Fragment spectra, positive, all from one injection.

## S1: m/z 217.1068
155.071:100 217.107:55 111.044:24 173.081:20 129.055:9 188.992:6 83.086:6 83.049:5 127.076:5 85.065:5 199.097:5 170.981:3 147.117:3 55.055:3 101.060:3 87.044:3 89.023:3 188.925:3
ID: The ion is C10H17O5+. Estimated probability 0.99. RT 2.1 min.
Peak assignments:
- 83.049 = C5H7O+
- 83.086 = C6H11+
- 85.065 = C5H9O+
- 111.044 = C6H7O2+
- 127.076 = C7H11O2+ (loss of C3H6O3)
- 129.055 = C6H9O3+ (loss of C4H8O2)
- 155.071 = C8H11O3+ (loss of C2H6O2)
- 173.081 = C8H13O4+ (loss of C2H4O)
- 199.097 = C10H15O4+ (loss of H2O)
- 217.107 = precursor

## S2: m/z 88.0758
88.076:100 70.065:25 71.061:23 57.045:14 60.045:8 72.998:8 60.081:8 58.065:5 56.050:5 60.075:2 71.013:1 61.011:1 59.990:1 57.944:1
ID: Likely formula C4H9NO ([M+H]+, ion C4H10NO+). Estimated probability 0.95. RT 2.1 min.
Peak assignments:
- 56.050 = C3H6N+ (loss of CH4O)
- 58.065 = C3H8N+ (loss of CH2O)
- 60.045 = C2H6NO+ (loss of C2H4)
- 60.081 = C3H10N+ (loss of CO)
- 70.065 = C4H8N+ (loss of H2O)
- 88.076 = precursor

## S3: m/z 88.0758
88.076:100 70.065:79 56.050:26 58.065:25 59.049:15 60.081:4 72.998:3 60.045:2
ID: The ion is C4H10NO+. Estimated probability 1.00. RT 2.5 min.
Peak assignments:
- 56.050 = C3H6N+ (loss of CH4O)
- 58.065 = C3H8N+ (loss of CH2O)
- 59.049 = C3H7O+ (loss of CH3N)
- 60.081 = C3H10N+ (loss of CO)
- 70.065 = C4H8N+ (loss of H2O)
- 88.076 = precursor

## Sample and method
Acquired on: Q Exactive HF
Study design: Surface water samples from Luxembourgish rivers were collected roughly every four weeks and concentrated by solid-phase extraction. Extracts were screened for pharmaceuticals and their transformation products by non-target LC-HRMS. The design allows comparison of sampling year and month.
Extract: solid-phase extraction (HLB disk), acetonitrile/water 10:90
Method: LC-HRMS Q Exactive HF, positive mode
Material: river surface water
Setting: river, Luxembourg monitoring
Title: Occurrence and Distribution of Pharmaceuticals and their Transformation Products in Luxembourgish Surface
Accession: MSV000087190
